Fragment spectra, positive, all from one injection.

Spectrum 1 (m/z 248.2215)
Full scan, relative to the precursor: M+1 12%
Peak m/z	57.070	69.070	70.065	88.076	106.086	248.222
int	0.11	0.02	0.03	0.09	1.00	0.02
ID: Composition C13H30NO3+; not identified further. Class: Organonitrogen compounds. Confidence 0.99. It comes off at 727 s.
Peak formulas, by exact mass: m/z 57.070 C4H9+ (loss of C9H21NO3); m/z 88.076 C4H10NO+ (loss of C9H20O2); m/z 106.086 C4H12NO2+ (loss of C9H18O); m/z 248.222 C13H30NO3+ (precursor)

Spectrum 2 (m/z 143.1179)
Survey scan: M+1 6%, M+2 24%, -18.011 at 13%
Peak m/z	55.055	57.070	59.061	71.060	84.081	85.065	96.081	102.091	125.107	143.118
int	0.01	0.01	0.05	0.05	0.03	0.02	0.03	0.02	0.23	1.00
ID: Composition C7H15N2O+; not identified further. Confidence 0.92. It comes off at 717 s.
Peak formulas, by exact mass: m/z 55.055 C4H7+ (loss of C3H8N2O); m/z 57.070 C4H9+ (loss of C3H6N2O); m/z 59.061 C2H7N2+ (loss of C5H8O); m/z 71.060 C3H7N2+ (loss of C4H8O); m/z 84.081 C5H10N+ (loss of C2H5NO); m/z 85.065 C5H9O+ (loss of C2H6N2); m/z 96.081 C6H10N+ (loss of CH5NO); m/z 102.091 C5H12NO+ (loss of C2H3N); m/z 125.107 C7H13N2+ (loss of H2O); m/z 143.118 C7H15N2O+ (precursor)

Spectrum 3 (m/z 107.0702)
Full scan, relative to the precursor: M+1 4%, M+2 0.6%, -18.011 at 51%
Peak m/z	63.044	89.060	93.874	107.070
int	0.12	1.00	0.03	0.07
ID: Composition C4H11O3+; not identified further. Confidence 1.00. It comes off at 723 s.
Peak formulas, by exact mass: m/z 63.044 C2H7O2+ (loss of C2H4O); m/z 89.060 C4H9O2+ (loss of H2O); m/z 107.070 C4H11O3+ (precursor)
Possible structures for C4H10O3 [M+H]+ (probability): Diethylene glycol, OCCOCCO: 11%; 1,2,4-Butanetriol, OCCC(O)CO: 6%; 3-methoxypropane-1,2-diol, COCC(O)CO: 3%; not listed: 80%

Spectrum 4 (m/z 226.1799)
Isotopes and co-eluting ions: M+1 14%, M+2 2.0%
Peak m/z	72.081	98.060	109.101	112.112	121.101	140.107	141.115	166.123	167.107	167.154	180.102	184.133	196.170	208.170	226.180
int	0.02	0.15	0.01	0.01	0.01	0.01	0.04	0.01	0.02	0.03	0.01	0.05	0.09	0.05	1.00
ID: Ion C13H24NO2+, likely [M+H]+ of C13H23NO2; structure open. Confidence 0.97. It comes off at 715 s.
Peak formulas, by exact mass: m/z 72.081 C4H10N+ (loss of C9H14O2); m/z 98.060 C5H8NO+ (loss of C8H16O); m/z 109.101 C8H13+ (loss of C5H11NO2); m/z 112.112 C7H14N+ (loss of C6H10O2); m/z 140.107 C8H14NO+ (loss of C5H10O); m/z 166.123 C10H16NO+ (loss of C3H8O); m/z 167.107 C10H15O2+ (loss of C3H9N); m/z 184.133 C10H18NO2+ (loss of C3H6); m/z 196.170 C12H22NO+ (loss of CH2O); m/z 208.170 C13H22NO+ (loss of H2O); m/z 226.180 C13H24NO2+ (precursor)

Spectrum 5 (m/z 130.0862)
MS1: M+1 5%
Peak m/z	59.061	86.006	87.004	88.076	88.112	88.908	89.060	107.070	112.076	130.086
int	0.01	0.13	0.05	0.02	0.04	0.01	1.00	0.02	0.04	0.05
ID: Composition C6H12NO2+; not identified further. Confidence 0.98. It comes off at 742 s.
Peak formulas, by exact mass: m/z 89.060 C4H9O2+ (loss of C2H3N); m/z 130.086 C6H12NO2+ (precursor)

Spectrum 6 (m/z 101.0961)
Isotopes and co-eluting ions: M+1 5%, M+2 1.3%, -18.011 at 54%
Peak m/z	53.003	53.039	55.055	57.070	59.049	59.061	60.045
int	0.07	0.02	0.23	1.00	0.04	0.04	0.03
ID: Ion C6H13O+, likely [M+H]+ of C6H12O; structure open. Class: Organooxygen compounds. Confidence 0.91. It comes off at 724 s.
Peak formulas, by exact mass: m/z 55.055 C4H7+ (loss of C2H6O); m/z 57.070 C4H9+ (loss of C2H4O); m/z 59.049 C3H7O+ (loss of C3H6)
Possible structures (probability): n-Butyl vinyl ether, C=COCCCC as [M+H]+: 9%; 2-Butoxyethanol, CCCCOCCO as [M+H-H2O]+: 4%; 1-ethenoxy-2-methylpropane, C=COCC(C)C as [M+H]+: 4%; 3-methylpentanal, CCC(C)CC=O as [M+H]+: 3%; 3,3-Dimethylbutyraldehyde, CC(C)(C)CC=O as [M+H]+: 3%; not listed: 77%

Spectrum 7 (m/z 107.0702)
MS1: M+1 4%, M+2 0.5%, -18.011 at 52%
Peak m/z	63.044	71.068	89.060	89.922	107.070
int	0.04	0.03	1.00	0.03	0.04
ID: Ion C4H11O3+, likely [M+H]+ of C4H10O3; structure open. Confidence 0.97. It comes off at 716 s.
Peak formulas, by exact mass: m/z 89.060 C4H9O2+ (loss of H2O); m/z 107.070 C4H11O3+ (precursor)
Possible structures for C4H10O3 [M+H]+ (probability): Diethylene glycol, OCCOCCO: 62%; not listed: 38%

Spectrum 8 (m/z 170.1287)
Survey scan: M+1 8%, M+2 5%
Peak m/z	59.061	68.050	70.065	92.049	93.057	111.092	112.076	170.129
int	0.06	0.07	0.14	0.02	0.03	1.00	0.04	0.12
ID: Composition C8H16N3O+; not identified further. Confidence 0.96. It comes off at 714 s.
Peak formulas, by exact mass: m/z 59.061 C2H7N2+ (loss of C6H9NO); m/z 68.050 C4H6N+ (loss of C4H10N2O); m/z 70.065 C4H8N+ (loss of C4H8N2O); m/z 111.092 C6H11N2+ (loss of C2H5NO); m/z 170.129 C8H16N3O+ (precursor)

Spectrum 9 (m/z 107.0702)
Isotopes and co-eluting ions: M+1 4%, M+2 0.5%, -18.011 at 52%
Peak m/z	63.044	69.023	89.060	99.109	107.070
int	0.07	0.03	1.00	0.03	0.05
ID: Composition C4H11O3+; not identified further. Confidence 1.00. It comes off at 745 s.
Peak formulas, by exact mass: m/z 63.044 C2H7O2+ (loss of C2H4O); m/z 89.060 C4H9O2+ (loss of H2O); m/z 107.070 C4H11O3+ (precursor)
Possible structures for C4H10O3 [M+H]+ (probability): Diethylene glycol, OCCOCCO: 11%; 1,2,4-Butanetriol, OCCC(O)CO: 6%; not listed: 83%

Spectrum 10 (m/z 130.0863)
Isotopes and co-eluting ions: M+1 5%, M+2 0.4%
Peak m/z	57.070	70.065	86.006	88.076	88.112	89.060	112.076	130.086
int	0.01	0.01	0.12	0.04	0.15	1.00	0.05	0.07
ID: Composition C6H12NO2+; not identified further. Confidence 0.98. It comes off at 720 s.
Peak formulas, by exact mass: m/z 89.060 C4H9O2+ (loss of C2H3N); m/z 112.076 C6H10NO+ (loss of H2O); m/z 130.086 C6H12NO2+ (precursor)

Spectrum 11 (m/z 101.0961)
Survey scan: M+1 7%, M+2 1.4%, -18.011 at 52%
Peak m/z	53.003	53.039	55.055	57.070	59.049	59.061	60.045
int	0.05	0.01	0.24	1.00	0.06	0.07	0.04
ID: Ion C6H13O+, likely [M+H]+ of C6H12O; structure open. Class: Organooxygen compounds. Confidence 0.91. It comes off at 717 s.
Peak formulas, by exact mass: m/z 55.055 C4H7+ (loss of C2H6O); m/z 57.070 C4H9+ (loss of C2H4O); m/z 59.049 C3H7O+ (loss of C3H6)
Possible structures (probability): n-Butyl vinyl ether, C=COCCCC as [M+H]+: 9%; 2-Butoxyethanol, CCCCOCCO as [M+H-H2O]+: 4%; 1-ethenoxy-2-methylpropane, C=COCC(C)C as [M+H]+: 4%; 3-methylpentanal, CCC(C)CC=O as [M+H]+: 3%; 3,3-Dimethylbutyraldehyde, CC(C)(C)CC=O as [M+H]+: 3%; not listed: 77%

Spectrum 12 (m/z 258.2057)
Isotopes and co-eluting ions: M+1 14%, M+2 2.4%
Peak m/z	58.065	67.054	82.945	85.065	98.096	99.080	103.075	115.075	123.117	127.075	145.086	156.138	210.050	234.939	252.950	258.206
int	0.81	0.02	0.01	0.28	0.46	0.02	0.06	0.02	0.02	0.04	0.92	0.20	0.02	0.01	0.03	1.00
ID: Ion formula probably C14H28NO3+. Confidence 0.80. It comes off at 735 s.
Peak formulas, by exact mass: m/z 58.065 C3H8N+; m/z 85.065 C5H9O+ (loss of C9H19NO2); m/z 98.096 C6H12N+ (loss of C8H16O3); m/z 103.075 C5H11O2+ (loss of C9H17NO); m/z 127.075 C7H11O2+ (loss of C7H17NO); m/z 145.086 C7H13O3+ (loss of C7H15N); m/z 156.138 C9H18NO+ (loss of C5H10O2); m/z 258.206 C14H28NO3+ (precursor)

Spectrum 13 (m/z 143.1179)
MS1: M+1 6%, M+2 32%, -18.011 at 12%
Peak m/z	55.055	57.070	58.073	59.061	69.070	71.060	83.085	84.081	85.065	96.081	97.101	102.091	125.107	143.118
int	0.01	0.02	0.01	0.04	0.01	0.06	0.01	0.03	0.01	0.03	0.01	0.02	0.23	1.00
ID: Composition C7H15N2O+; not identified further. Confidence 0.92. It comes off at 739 s.
Peak formulas, by exact mass: m/z 55.055 C4H7+ (loss of C3H8N2O); m/z 57.070 C4H9+ (loss of C3H6N2O); m/z 59.061 C2H7N2+ (loss of C5H8O); m/z 71.060 C3H7N2+ (loss of C4H8O); m/z 84.081 C5H10N+ (loss of C2H5NO); m/z 96.081 C6H10N+ (loss of CH5NO); m/z 102.091 C5H12NO+ (loss of C2H3N); m/z 125.107 C7H13N2+ (loss of H2O); m/z 143.118 C7H15N2O+ (precursor)

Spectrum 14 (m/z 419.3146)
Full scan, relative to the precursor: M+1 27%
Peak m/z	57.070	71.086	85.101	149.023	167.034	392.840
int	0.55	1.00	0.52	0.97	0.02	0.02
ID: Precursor ion composition C26H43O4+; no structure assigned. It comes off at 737 s.
Peak formulas, by exact mass: m/z 57.070 C4H9+; m/z 71.086 C5H11+; m/z 85.101 C6H13+; m/z 149.023 C8H5O3+

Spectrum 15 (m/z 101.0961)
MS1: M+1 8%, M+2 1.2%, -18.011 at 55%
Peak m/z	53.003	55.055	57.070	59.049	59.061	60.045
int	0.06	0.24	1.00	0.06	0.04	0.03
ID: Ion C6H13O+, likely [M+H]+ of C6H12O; structure open. Confidence 0.91. It comes off at 731 s.
Peak formulas, by exact mass: m/z 55.055 C4H7+ (loss of C2H6O); m/z 57.070 C4H9+ (loss of C2H4O); m/z 59.049 C3H7O+ (loss of C3H6)
Possible structures (probability): n-Butyl vinyl ether, C=COCCCC as [M+H]+: 9%; 2-Butoxyethanol, CCCCOCCO as [M+H-H2O]+: 4%; 1-ethenoxy-2-methylpropane, C=COCC(C)C as [M+H]+: 4%; 3-methylpentanal, CCC(C)CC=O as [M+H]+: 3%; 3,3-Dimethylbutyraldehyde, CC(C)(C)CC=O as [M+H]+: 3%; not listed: 77%

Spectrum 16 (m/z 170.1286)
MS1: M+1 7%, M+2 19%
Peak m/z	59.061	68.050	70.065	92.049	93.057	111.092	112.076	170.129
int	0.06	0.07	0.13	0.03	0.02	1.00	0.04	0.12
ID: Composition C8H16N3O+; not identified further. Confidence 0.96. It comes off at 743 s.
Peak formulas, by exact mass: m/z 59.061 C2H7N2+ (loss of C6H9NO); m/z 68.050 C4H6N+ (loss of C4H10N2O); m/z 70.065 C4H8N+ (loss of C4H8N2O); m/z 111.092 C6H11N2+ (loss of C2H5NO); m/z 170.129 C8H16N3O+ (precursor)

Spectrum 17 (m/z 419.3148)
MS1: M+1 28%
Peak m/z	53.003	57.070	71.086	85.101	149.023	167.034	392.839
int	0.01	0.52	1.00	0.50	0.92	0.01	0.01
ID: Level 4: C26H43O4+. It comes off at 714 s.
Peak formulas, by exact mass: m/z 57.070 C4H9+; m/z 71.086 C5H11+; m/z 85.101 C6H13+; m/z 149.023 C8H5O3+

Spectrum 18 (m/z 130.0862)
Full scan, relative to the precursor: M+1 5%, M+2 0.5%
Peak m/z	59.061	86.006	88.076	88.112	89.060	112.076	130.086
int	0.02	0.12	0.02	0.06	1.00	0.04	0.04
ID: Composition C6H12NO2+; not identified further. Confidence 0.98. It comes off at 735 s.
Peak formulas, by exact mass: m/z 89.060 C4H9O2+ (loss of C2H3N); m/z 130.086 C6H12NO2+ (precursor)

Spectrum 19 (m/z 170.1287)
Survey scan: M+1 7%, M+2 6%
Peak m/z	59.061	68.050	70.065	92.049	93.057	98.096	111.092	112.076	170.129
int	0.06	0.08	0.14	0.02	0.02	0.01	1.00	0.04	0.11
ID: Composition C8H16N3O+; not identified further. Confidence 0.96. It comes off at 721 s.
Peak formulas, by exact mass: m/z 59.061 C2H7N2+ (loss of C6H9NO); m/z 68.050 C4H6N+ (loss of C4H10N2O); m/z 70.065 C4H8N+ (loss of C4H8N2O); m/z 111.092 C6H11N2+ (loss of C2H5NO); m/z 112.076 C6H10NO+ (loss of C2H6N2); m/z 170.129 C8H16N3O+ (precursor)

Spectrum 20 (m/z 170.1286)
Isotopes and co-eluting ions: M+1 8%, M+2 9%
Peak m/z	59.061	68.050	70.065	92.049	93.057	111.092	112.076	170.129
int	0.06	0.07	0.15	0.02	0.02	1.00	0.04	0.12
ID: Composition C8H16N3O+; not identified further. Confidence 0.96. It comes off at 729 s.
Peak formulas, by exact mass: m/z 59.061 C2H7N2+ (loss of C6H9NO); m/z 68.050 C4H6N+ (loss of C4H10N2O); m/z 70.065 C4H8N+ (loss of C4H8N2O); m/z 111.092 C6H11N2+ (loss of C2H5NO); m/z 170.129 C8H16N3O+ (precursor)

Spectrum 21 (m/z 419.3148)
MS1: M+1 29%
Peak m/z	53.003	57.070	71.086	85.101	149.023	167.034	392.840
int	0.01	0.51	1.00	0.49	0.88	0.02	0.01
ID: Precursor ion composition C26H43O4+; no structure assigned. It comes off at 722 s.
Peak formulas, by exact mass: m/z 57.070 C4H9+; m/z 71.086 C5H11+; m/z 85.101 C6H13+; m/z 149.023 C8H5O3+

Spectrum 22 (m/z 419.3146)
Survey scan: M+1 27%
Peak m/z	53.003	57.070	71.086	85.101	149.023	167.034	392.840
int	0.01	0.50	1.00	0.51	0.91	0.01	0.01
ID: Formula only (level 4): ion C26H43O4+; adduct uncertain. It comes off at 729 s.
Peak formulas, by exact mass: m/z 57.070 C4H9+; m/z 71.086 C5H11+; m/z 85.101 C6H13+; m/z 149.023 C8H5O3+

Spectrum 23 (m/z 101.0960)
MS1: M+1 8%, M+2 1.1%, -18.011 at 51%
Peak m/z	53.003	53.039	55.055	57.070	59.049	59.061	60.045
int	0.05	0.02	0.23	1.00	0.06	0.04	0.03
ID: Ion C6H13O+, likely [M+H]+ of C6H12O; structure open. Confidence 0.91. It comes off at 739 s.
Peak formulas, by exact mass: m/z 55.055 C4H7+ (loss of C2H6O); m/z 57.070 C4H9+ (loss of C2H4O); m/z 59.049 C3H7O+ (loss of C3H6)
Possible structures (probability): n-Butyl vinyl ether, C=COCCCC as [M+H]+: 9%; 2-Butoxyethanol, CCCCOCCO as [M+H-H2O]+: 4%; 1-ethenoxy-2-methylpropane, C=COCC(C)C as [M+H]+: 4%; 3-methylpentanal, CCC(C)CC=O as [M+H]+: 3%; 3,3-Dimethylbutyraldehyde, CC(C)(C)CC=O as [M+H]+: 3%; not listed: 77%

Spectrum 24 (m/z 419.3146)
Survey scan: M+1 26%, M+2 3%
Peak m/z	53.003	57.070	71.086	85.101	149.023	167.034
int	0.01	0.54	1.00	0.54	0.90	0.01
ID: Level 4: C26H43O4+. It comes off at 744 s.
Peak formulas, by exact mass: m/z 57.070 C4H9+; m/z 71.086 C5H11+; m/z 85.101 C6H13+; m/z 149.023 C8H5O3+

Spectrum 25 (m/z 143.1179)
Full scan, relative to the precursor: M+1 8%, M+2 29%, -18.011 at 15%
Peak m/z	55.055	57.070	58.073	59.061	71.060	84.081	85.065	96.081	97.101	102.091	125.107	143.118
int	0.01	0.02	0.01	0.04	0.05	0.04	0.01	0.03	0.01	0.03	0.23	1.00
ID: Composition C7H15N2O+; not identified further. Confidence 0.92. It comes off at 724 s.
Peak formulas, by exact mass: m/z 55.055 C4H7+ (loss of C3H8N2O); m/z 57.070 C4H9+ (loss of C3H6N2O); m/z 59.061 C2H7N2+ (loss of C5H8O); m/z 71.060 C3H7N2+ (loss of C4H8O); m/z 84.081 C5H10N+ (loss of C2H5NO); m/z 85.065 C5H9O+ (loss of C2H6N2); m/z 96.081 C6H10N+ (loss of CH5NO); m/z 102.091 C5H12NO+ (loss of C2H3N); m/z 125.107 C7H13N2+ (loss of H2O); m/z 143.118 C7H15N2O+ (precursor)

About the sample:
Instrument: Thermo Exactive Plus Orbitrap
Run details: run type: blank; method: HILIC, positive mode
Title: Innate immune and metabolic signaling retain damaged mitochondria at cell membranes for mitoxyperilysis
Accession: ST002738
